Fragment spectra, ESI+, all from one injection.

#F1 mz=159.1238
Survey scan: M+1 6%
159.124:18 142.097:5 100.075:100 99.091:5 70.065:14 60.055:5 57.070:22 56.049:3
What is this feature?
Likely formula C6H14N4O ([M+H]+, ion C6H15N4O+). Retention time: 8.0 min. Collision energy 35.
Fragment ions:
m/z 57.070 C4H9+ loss of C2H6N4O
m/z 70.065 C4H8N+ loss of C2H7N3O
m/z 99.091 C5H11N2+ loss of CH4N2O
m/z 100.075 C5H10NO+ loss of CH5N3
m/z 142.097 C6H12N3O+ loss of NH3
m/z 159.124 precursor

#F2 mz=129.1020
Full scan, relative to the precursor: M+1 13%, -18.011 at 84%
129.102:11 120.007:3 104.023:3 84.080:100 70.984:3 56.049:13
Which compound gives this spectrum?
Likely formula C6H12N2O ([M+H]+, ion C6H13N2O+). Class: Carboxylic acids and derivatives. Retention time: 8.0 min. Collision energy 35.
Ranked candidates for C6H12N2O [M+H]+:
NC1CCCCNC1=O 0.38
not listed 0.62
Fragment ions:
m/z 56.049 C3H6N+ loss of C3H7NO
m/z 84.080 C5H10N+ loss of CH3NO
m/z 129.102 precursor

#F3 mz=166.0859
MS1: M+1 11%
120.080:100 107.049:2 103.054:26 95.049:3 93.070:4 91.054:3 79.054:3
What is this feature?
C9H11NO2, seen as [M+H]+. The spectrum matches Phenylalanine, NC(Cc1ccccc1)C(=O)O (MSI level 2). Belongs to Carboxylic acids and derivatives. Retention time: 8.1 min. Collision energy 35.
Fragment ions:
m/z 79.054 C6H7+ loss of C3H5NO2
m/z 91.054 C7H7+ loss of C2H5NO2
m/z 93.070 C7H9+ loss of C2H3NO2
m/z 95.049 C6H7O+ loss of C3H5NO
m/z 103.054 C8H7+ loss of CH5NO2
m/z 107.049 C7H7O+ loss of C2H5NO
m/z 120.080 C8H10N+ loss of CH2O2

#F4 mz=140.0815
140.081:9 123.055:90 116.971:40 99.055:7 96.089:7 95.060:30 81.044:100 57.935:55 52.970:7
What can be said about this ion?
Likely formula C6H9N3O ([M+H]+, ion C6H10N3O+). Retention time: 8.1 min. Collision energy 35.
Ranked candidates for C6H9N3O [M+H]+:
3-(1H-imidazol-5-yl)propanamide, NC(=O)CCc1cnc[nH]1 0.10
not listed 0.90
Fragment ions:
m/z 81.044 C4H5N2+ loss of C2H5NO
m/z 95.060 C5H7N2+ loss of CH3NO
m/z 99.055 C4H7N2O+ loss of C2H3N
m/z 123.055 C6H7N2O+ loss of NH3
m/z 140.081 precursor

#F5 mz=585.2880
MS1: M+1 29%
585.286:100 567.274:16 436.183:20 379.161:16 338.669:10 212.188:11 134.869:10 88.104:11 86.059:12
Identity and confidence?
No annotation. Retention time: 8.1 min. Collision energy 35.

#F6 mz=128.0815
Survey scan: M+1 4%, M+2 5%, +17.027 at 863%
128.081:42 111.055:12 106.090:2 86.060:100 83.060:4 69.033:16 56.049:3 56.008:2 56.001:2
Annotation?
Ion formula C5H10N3O+; adduct and structure open. Retention time: 8.1 min. Collision energy 35.
Fragment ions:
m/z 69.033 C4H5O+ loss of CH5N3
m/z 83.060 C4H7N2+ loss of CH3NO
m/z 86.060 C4H8NO+ loss of CH2N2
m/z 111.055 C5H7N2O+ loss of NH3
m/z 128.081 precursor

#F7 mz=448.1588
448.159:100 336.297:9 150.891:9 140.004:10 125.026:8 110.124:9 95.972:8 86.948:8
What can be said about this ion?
Unassigned. Retention time: 8.1 min. Collision energy 35.

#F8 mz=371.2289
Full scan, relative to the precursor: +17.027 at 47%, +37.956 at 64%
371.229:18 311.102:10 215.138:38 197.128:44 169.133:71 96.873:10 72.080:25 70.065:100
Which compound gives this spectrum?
Likely formula C17H30N4O5 ([M+H]+, ion C17H31N4O5+). Retention time: 8.1 min. Collision energy 35.
Ranked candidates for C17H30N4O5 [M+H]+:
CC(C)C(NC(=O)C1CCCN1)C(=O)NC(C(=O)NCC(=O)O)C(C)C (in silico) 0.22
not listed 0.78
Fragment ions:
m/z 70.065 C4H8N+
m/z 72.080 C4H10N+
m/z 169.133 C9H17N2O+
m/z 197.128 C10H17N2O2+ loss of C7H14N2O3
m/z 215.138 C10H19N2O3+ loss of C7H12N2O2
m/z 371.229 precursor

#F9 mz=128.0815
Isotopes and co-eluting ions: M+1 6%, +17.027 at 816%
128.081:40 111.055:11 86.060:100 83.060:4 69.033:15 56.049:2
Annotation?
Ion formula C5H10N3O+; adduct and structure open. Retention time: 8.1 min. Collision energy 35.
Fragment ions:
m/z 69.033 C4H5O+ loss of CH5N3
m/z 83.060 C4H7N2+ loss of CH3NO
m/z 86.060 C4H8NO+ loss of CH2N2
m/z 111.055 C5H7N2O+ loss of NH3
m/z 128.081 precursor

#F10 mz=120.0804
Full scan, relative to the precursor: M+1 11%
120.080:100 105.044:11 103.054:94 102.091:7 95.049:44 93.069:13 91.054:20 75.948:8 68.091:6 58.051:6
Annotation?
Ion formula C8H10N+; adduct and structure open. Possibly formed in the source. Retention time: 8.2 min. Collision energy 35.
Fragment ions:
m/z 91.054 C7H7+ loss of CH3N
m/z 93.069 C7H9+ loss of HCN
m/z 103.054 C8H7+ loss of NH3
m/z 120.080 precursor

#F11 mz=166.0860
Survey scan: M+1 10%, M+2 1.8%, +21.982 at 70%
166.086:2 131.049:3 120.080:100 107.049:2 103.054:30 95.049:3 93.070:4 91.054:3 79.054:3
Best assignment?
Level 2: Phenylalanine | C9H11NO2 | [M+H]+ | NC(Cc1ccccc1)C(=O)O. Retention time: 8.2 min. Collision energy 35.
Fragment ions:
m/z 79.054 C6H7+ loss of C3H5NO2
m/z 91.054 C7H7+ loss of C2H5NO2
m/z 93.070 C7H9+ loss of C2H3NO2
m/z 95.049 C6H7O+ loss of C3H5NO
m/z 103.054 C8H7+ loss of CH5NO2
m/z 107.049 C7H7O+ loss of C2H5NO
m/z 120.080 C8H10N+ loss of CH2O2
m/z 166.086 precursor

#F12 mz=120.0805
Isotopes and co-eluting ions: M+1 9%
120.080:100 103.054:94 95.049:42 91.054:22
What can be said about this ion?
Ion formula C8H10N+; adduct and structure open. Possibly formed in the source. Retention time: 8.2 min. Collision energy 35.
Fragment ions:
m/z 91.054 C7H7+ loss of CH3N
m/z 103.054 C8H7+ loss of NH3
m/z 120.080 precursor

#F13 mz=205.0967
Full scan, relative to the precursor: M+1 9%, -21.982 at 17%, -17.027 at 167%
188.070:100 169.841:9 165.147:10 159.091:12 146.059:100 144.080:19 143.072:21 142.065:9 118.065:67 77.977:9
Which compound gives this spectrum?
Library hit: Tryptophan; C11H12N2O2; [M+H]+; OC(=O)C(N)Cc1c[nH]c2ccccc12. Retention time: 8.2 min. Collision energy 35.
Fragment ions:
m/z 118.065 C8H8N+ loss of C3H5NO2
m/z 142.065 C10H8N+ loss of CH5NO2
m/z 143.072 C10H9N+•
m/z 144.080 C10H10N+ loss of CH3NO2
m/z 146.059 C9H8NO+ loss of C2H5NO
m/z 159.091 C10H11N2+ tryptophan immonium
m/z 188.070 C11H10NO2+ loss of NH3

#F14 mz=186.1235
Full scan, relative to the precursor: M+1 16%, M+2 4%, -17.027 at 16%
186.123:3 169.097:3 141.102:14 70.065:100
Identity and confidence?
Likely formula C8H15N3O2 ([M+H]+, ion C8H16N3O2+). Class: Carboxylic acids and derivatives. Retention time: 8.3 min. Collision energy 35.
Ranked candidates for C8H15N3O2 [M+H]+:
N-[(2S)-1-amino-1-oxopropan-2-yl]pyrrolidine-2-carboxamide, CC(NC(=O)C1CCCN1)C(N)=O 0.32
not listed 0.68
Fragment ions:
m/z 70.065 C4H8N+ loss of C4H8N2O2
m/z 141.102 C7H13N2O+ loss of CH3NO
m/z 186.123 precursor

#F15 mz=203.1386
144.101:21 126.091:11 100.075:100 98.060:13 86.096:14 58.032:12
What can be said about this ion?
Ion formula C9H19N2O3+; adduct and structure open. Class: Carboxylic acids and derivatives. Retention time: 8.3 min. Collision energy 35.
Fragment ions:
m/z 86.096 C5H12N+ loss of C4H7NO3
m/z 98.060 C5H8NO+ loss of C4H11NO2
m/z 100.075 C5H10NO+ loss of C4H9NO2
m/z 126.091 C7H12NO+ loss of C2H7NO2
m/z 144.101 C7H14NO2+ loss of C2H5NO

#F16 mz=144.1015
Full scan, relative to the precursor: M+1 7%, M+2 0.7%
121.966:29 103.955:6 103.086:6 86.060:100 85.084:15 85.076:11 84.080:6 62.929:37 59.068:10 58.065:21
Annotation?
Ion formula C7H14NO2+; adduct and structure open. Retention time: 8.3 min. Collision energy 35.
Fragment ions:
m/z 58.065 C3H8N+ loss of C4H6O2
m/z 84.080 C5H10N+ loss of C2H4O2
m/z 86.060 C4H8NO+ loss of C3H6O

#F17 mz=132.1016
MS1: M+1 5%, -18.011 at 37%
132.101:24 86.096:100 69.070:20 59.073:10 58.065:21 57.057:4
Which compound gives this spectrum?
Ion formula C6H14NO2+; adduct and structure open. Class: Carboxylic acids and derivatives. Retention time: 8.3 min. Collision energy 35.
Fragment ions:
m/z 58.065 C3H8N+ loss of C3H6O2
m/z 69.070 C5H9+ loss of CH5NO2
m/z 86.096 C5H12N+ loss of CH2O2
m/z 132.101 precursor

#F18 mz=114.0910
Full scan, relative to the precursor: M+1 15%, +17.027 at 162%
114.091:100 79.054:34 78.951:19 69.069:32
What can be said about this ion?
Ion formula C6H12NO+; adduct and structure open. Retention time: 8.4 min. Collision energy 35.
Fragment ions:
m/z 69.069 C5H9+ loss of CH3NO
m/z 79.054 C6H7+ loss of H2O + NH3
m/z 114.091 precursor

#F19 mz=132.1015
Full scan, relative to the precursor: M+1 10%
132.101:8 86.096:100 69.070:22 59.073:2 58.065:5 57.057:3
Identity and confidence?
Ion formula C6H14NO2+; adduct and structure open. Class: Carboxylic acids and derivatives. Retention time: 8.4 min. Collision energy 35.
Fragment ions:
m/z 58.065 C3H8N+ loss of C3H6O2
m/z 69.070 C5H9+ loss of CH5NO2
m/z 86.096 C5H12N+ loss of CH2O2
m/z 132.101 precursor

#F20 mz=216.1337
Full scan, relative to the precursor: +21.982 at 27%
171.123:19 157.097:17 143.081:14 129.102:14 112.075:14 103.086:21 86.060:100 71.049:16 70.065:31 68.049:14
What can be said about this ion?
Likely formula C9H17N3O3 ([M+H]+, ion C9H18N3O3+). Class: Carboxylic acids and derivatives. Retention time: 8.4 min. Collision energy 35.
Ranked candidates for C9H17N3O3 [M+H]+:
CCNC(=O)CNC(=O)C1CC(O)CN1 0.43
CN(C)C(=O)CNC(=O)C1CC(O)CN1 0.36
not listed 0.21
Fragment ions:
m/z 68.049 C4H6N+ loss of C5H12N2O3
m/z 70.065 C4H8N+ loss of C5H10N2O3
m/z 71.049 C4H7O+ loss of C5H11N3O2
m/z 86.060 C4H8NO+ loss of C5H10N2O2
m/z 103.086 C4H11N2O+ loss of C5H7NO2
m/z 112.075 C6H10NO+ loss of C3H8N2O2
m/z 129.102 C6H13N2O+ loss of C3H5NO2
m/z 143.081 C6H11N2O2+ loss of C3H7NO
m/z 157.097 C7H13N2O2+ loss of C2H5NO

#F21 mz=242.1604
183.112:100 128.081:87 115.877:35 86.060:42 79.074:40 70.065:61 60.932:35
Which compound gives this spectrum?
Likely formula C10H19N5O2 ([M+H]+, ion C10H20N5O2+). Class: Carboxylic acids and derivatives. Retention time: 8.4 min. Collision energy 35.
Ranked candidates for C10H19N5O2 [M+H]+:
NC(=O)C1CCCN1C(=O)CCCN=C(N)N (in silico) 0.15
NC(N)=NCCCC(=O)NC(=O)C1CCCN1 (in silico) 0.04
NC(N)=NCCCC(=O)NC1CCCNC1=O (in silico) 0.03
not listed 0.78
Fragment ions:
m/z 70.065 C4H8N+ loss of C6H12N4O2
m/z 86.060 C4H8NO+ loss of C6H12N4O
m/z 128.081 C5H10N3O+ loss of C5H10N2O
m/z 183.112 C9H15N2O2+ loss of CH5N3

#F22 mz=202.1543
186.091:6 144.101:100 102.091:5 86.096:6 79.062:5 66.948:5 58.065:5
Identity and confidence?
Ion formula C9H20N3O2+; adduct and structure open. Retention time: 8.4 min. Collision energy 35.
Fragment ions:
m/z 58.065 C3H8N+ loss of C6H12N2O2
m/z 86.096 C5H12N+ loss of C4H8N2O2
m/z 102.091 C5H12NO+ loss of C4H8N2O
m/z 144.101 C7H14NO2+ loss of C2H6N2

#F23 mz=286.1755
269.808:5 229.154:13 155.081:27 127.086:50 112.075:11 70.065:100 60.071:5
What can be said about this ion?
Likely formula C13H23N3O4 ([M+H]+, ion C13H24N3O4+). Retention time: 8.4 min. Collision energy 35.
Ranked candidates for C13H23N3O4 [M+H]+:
Gly-Pro-Ile, CCC(C)C(NC(=O)C1CCCN1C(=O)CN)C(=O)O 0.15
Gly-Pro-Leu, CC(C)CC(NC(=O)C1CCCN1C(=O)CN)C(=O)O 0.10
not listed 0.75
Fragment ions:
m/z 70.065 C4H8N+
m/z 112.075 C6H10NO+ loss of C7H14N2O3
m/z 127.086 C6H11N2O+ loss of C7H13NO3
m/z 155.081 C7H11N2O2+ loss of C6H13NO2
m/z 229.154 C11H21N2O3+ loss of C2H3NO

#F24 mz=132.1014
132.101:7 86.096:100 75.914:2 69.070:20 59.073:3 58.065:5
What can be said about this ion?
Likely formula C6H13NO2 ([M+H]+, ion C6H14NO2+). Class: Carboxylic acids and derivatives. Retention time: 8.4 min. Collision energy 35.
Ranked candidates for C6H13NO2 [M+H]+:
Isoleucine, CCC(C)C(N)C(=O)O 0.36
not listed 0.64
Fragment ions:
m/z 58.065 C3H8N+ loss of C3H6O2
m/z 69.070 C5H9+ loss of CH5NO2
m/z 86.096 C5H12N+ loss of CH2O2
m/z 132.101 precursor

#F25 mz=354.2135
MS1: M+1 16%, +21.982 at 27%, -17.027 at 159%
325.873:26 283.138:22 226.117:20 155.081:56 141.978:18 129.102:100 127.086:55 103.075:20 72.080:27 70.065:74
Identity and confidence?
Likely formula C16H27N5O4 ([M+H]+, ion C16H28N5O4+). Retention time: 8.5 min. Collision energy 35.
Ranked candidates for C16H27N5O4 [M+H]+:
CC(NC(=O)C1CCCN1C(=O)CN)C(=O)NCC(=O)N1CCCC1 (in silico) 0.09
CNC(=O)C1CCCN1C(=O)C(C)NC(=O)C1CCCN1C(=O)CN (in silico) 0.03
not listed 0.88
Fragment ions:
m/z 70.065 C4H8N+
m/z 72.080 C4H10N+
m/z 103.075 C5H11O2+
m/z 127.086 C6H11N2O+
m/z 129.102 C6H13N2O+
m/z 155.081 C7H11N2O2+ loss of C9H17N3O2
m/z 226.117 C10H16N3O3+ loss of C6H12N2O
m/z 283.138 C12H19N4O4+ loss of C4H9N

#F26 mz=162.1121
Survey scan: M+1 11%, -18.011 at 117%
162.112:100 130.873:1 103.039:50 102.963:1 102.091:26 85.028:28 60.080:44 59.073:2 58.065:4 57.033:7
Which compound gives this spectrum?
Ion formula C7H16NO3+; adduct and structure open. Retention time: 8.5 min. Collision energy 35.
Fragment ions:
m/z 57.033 C3H5O+ loss of C4H11NO2
m/z 58.065 C3H8N+ loss of C4H8O3
m/z 60.080 C3H10N+ loss of C4H6O3
m/z 85.028 C4H5O2+ loss of C3H11NO
m/z 102.091 C5H12NO+ loss of C2H4O2
m/z 103.039 C4H7O3+ loss of C3H9N
m/z 162.112 precursor

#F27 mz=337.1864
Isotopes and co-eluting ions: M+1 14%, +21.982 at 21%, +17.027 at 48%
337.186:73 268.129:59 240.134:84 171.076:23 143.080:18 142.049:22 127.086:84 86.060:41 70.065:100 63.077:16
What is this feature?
Likely formula C16H24N4O4 ([M+H]+, ion C16H25N4O4+). Class: Carboxylic acids and derivatives. Retention time: 8.6 min. Collision energy 35.
Fragment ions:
m/z 70.065 C4H8N+
m/z 86.060 C4H8NO+
m/z 127.086 C6H11N2O+
m/z 142.049 C6H8NO3+ loss of C10H17N3O
m/z 143.080 C6H11N2O2+ loss of C10H14N2O2
m/z 171.076 C7H11N2O3+ loss of C9H14N2O
m/z 240.134 C11H18N3O3+ loss of C5H7NO
m/z 268.129 C12H18N3O4+ loss of C4H7N
m/z 337.186 precursor

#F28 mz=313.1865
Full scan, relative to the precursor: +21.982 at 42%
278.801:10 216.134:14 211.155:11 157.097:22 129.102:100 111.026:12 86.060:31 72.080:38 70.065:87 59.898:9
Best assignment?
Likely formula C14H24N4O4 ([M+H]+, ion C14H25N4O4+). Retention time: 8.6 min. Collision energy 35.
Fragment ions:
m/z 70.065 C4H8N+
m/z 72.080 C4H10N+
m/z 86.060 C4H8NO+
m/z 129.102 C6H13N2O+ loss of C8H12N2O3
m/z 157.097 C7H13N2O2+ loss of C7H12N2O2
m/z 211.155 C10H19N4O+ loss of C4H6O3
m/z 216.134 C9H18N3O3+ loss of C5H7NO

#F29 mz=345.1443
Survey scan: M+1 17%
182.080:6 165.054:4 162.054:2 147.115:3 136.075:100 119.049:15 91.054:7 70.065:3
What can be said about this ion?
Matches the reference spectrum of Tyr-Tyr. Formula C18H20N2O5, ion [M+H]+, structure NC(Cc1ccc(O)cc1)C(O)=NC(Cc1ccc(O)cc1)C(=O)O. (Organic acids and derivatives / Carboxylic acids and derivatives). Retention time: 8.6 min. Collision energy 35.
Fragment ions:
m/z 91.054 C7H7+ benzyl/tropylium
m/z 119.049 C8H7O+
m/z 136.075 C8H10NO+ tyrosine immonium
m/z 162.054 C9H8NO2+ loss of C9H13NO3
m/z 165.054 C9H9O3+ loss of C9H12N2O2
m/z 182.080 C9H12NO3+ loss of C9H9NO2

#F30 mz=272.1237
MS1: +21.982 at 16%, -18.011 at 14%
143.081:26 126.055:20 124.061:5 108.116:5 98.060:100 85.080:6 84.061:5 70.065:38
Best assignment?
Likely formula C11H17N3O5 ([M+H]+, ion C11H18N3O5+). Class: Carboxylic acids and derivatives. Retention time: 8.6 min. Collision energy 35.
Ranked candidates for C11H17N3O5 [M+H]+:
CC(NC(=O)C1CCCN1C=O)C(=O)NCC(=O)O (in silico) 0.21
not listed 0.79
Fragment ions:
m/z 70.065 C4H8N+
m/z 98.060 C5H8NO+ loss of C6H10N2O4
m/z 124.061 C3H10NO4+ loss of C8H8N2O
m/z 126.055 C6H8NO2+ loss of C5H10N2O3
m/z 143.081 C6H11N2O2+ loss of C5H7NO3

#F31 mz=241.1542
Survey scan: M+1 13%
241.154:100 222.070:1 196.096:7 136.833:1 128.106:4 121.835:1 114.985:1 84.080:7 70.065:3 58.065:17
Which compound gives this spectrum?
Ion formula C12H21N2O3+; adduct and structure open. Class: Carboxylic acids and derivatives. Retention time: 8.6 min. Collision energy 35.
Ranked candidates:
N,N-dimethyl-prolyl-proline, C[N+]1(C)CCCC1C(=O)N1CCCC1C(=O)O as [M]+ 0.30
CN(C)CCC=CC(=O)N1CCCC1C(=O)O as [M+H]+ (in silico) 0.03
not listed 0.67
Fragment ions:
m/z 58.065 C3H8N+ loss of C9H13NO3
m/z 70.065 C4H8N+ loss of C8H13NO3
m/z 84.080 C5H10N+ loss of C7H11NO3
m/z 128.106 C7H14NO+ loss of C5H7NO2
m/z 196.096 C10H14NO3+ loss of C2H7N
m/z 241.154 precursor

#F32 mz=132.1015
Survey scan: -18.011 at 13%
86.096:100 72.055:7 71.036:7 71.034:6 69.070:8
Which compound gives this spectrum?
Likely formula C6H13NO2 ([M+H]+, ion C6H14NO2+). Class: Carboxylic acids and derivatives. Retention time: 8.7 min. Collision energy 35.
Ranked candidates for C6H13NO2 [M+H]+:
Norleucine, CCCCC(N)C(=O)O 0.30
Leucine, CC(C)CC(N)C(=O)O 0.13
Isoleucine, CCC(C)C(N)C(=O)O 0.04
not listed 0.53
Fragment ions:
m/z 69.070 C5H9+ loss of CH5NO2
m/z 86.096 C5H12N+ loss of CH2O2

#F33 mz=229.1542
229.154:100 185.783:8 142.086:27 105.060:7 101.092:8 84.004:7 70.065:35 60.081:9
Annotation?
Ion formula C11H21N2O3+; adduct and structure open. Retention time: 8.7 min. Collision energy 35.
Ranked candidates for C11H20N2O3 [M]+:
Tmap, CC(C(=O)N1CCCC1C(=O)[O-])[N+](C)(C)C 0.30
not listed 0.70
Fragment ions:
m/z 60.081 C3H10N+ loss of C8H11NO3
m/z 70.065 C4H8N+ loss of C7H13NO3
m/z 142.086 C7H12NO2+ loss of C4H9NO
m/z 229.154 precursor

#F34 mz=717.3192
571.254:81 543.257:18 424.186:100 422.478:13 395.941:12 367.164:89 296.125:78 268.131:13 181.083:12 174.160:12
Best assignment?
Unknown. Retention time: 8.7 min. Collision energy 35.

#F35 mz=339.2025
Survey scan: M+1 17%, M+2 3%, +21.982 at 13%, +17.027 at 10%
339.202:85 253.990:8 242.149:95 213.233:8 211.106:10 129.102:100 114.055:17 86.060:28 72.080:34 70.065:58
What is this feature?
Likely formula C16H26N4O4 ([M+H]+, ion C16H27N4O4+). Retention time: 8.7 min. Collision energy 35.
Fragment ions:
m/z 70.065 C4H8N+
m/z 72.080 C4H10N+
m/z 86.060 C4H8NO+
m/z 114.055 C5H8NO2+
m/z 129.102 C6H13N2O+
m/z 211.106 C10H15N2O3+ loss of C6H12N2O
m/z 242.149 C11H20N3O3+ loss of C5H7NO
m/z 339.202 precursor

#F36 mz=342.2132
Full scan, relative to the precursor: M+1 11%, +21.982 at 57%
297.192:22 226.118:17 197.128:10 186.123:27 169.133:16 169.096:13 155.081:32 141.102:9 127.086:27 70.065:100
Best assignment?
Likely formula C15H27N5O4 ([M+H]+, ion C15H28N5O4+). Class: Polypeptides. Retention time: 8.7 min. Collision energy 35.
Fragment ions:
m/z 70.065 C4H8N+
m/z 127.086 C6H11N2O+
m/z 141.102 C7H13N2O+
m/z 155.081 C7H11N2O2+ loss of C8H17N3O2
m/z 169.096 C8H13N2O2+ loss of C7H15N3O2
m/z 169.133 C9H17N2O+ loss of C6H11N3O3
m/z 186.123 C8H16N3O2+ loss of C7H12N2O2
m/z 197.128 C10H17N2O2+ loss of C5H11N3O2
m/z 226.118 C10H16N3O3+ loss of C5H12N2O
m/z 297.192 C14H25N4O3+ loss of CH3NO

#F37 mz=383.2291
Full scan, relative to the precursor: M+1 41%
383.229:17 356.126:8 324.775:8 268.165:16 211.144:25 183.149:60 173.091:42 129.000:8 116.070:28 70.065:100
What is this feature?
Likely formula C18H30N4O5 ([M+H]+, ion C18H31N4O5+). Class: Polypeptides. Retention time: 8.7 min. Collision energy 35.
Ranked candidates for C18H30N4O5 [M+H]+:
CCC(C)C(NC(=O)C1CCCN1)C(=O)NCC(=O)N1CCCC1C(=O)O (in silico) 0.07
CC(C)CC(NC(=O)C1CCCN1)C(=O)NCC(=O)N1CCCC1C(=O)O (in silico) 0.06
not listed 0.87
Fragment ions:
m/z 70.065 C4H8N+
m/z 116.070 C5H10NO2+
m/z 173.091 C7H13N2O3+
m/z 183.149 C10H19N2O+
m/z 211.144 C11H19N2O2+ loss of C7H12N2O3
m/z 268.165 C13H22N3O3+ loss of C5H9NO2
m/z 383.229 precursor

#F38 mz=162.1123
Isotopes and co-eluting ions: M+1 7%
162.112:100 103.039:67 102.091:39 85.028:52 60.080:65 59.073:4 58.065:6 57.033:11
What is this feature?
Ion formula C7H16NO3+; adduct and structure open. Retention time: 8.7 min. Collision energy 35.
Fragment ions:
m/z 57.033 C3H5O+ loss of C4H11NO2
m/z 58.065 C3H8N+ loss of C4H8O3
m/z 60.080 C3H10N+ loss of C4H6O3
m/z 85.028 C4H5O2+ loss of C3H11NO
m/z 102.091 C5H12NO+ loss of C2H4O2
m/z 103.039 C4H7O3+ loss of C3H9N
m/z 162.112 precursor

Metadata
Sample origin: Homo sapiens
Instrument: Obitrap ID-X Tribrid
Study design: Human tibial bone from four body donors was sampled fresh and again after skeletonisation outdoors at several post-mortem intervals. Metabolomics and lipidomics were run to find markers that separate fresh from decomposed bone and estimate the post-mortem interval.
Run details: time: 790 days post-mortem; material: tibial bone; clinical group: deceased body donor; decomposition stage: Skeletonised; method: HILIC, positive ESI, metabolomics
Title: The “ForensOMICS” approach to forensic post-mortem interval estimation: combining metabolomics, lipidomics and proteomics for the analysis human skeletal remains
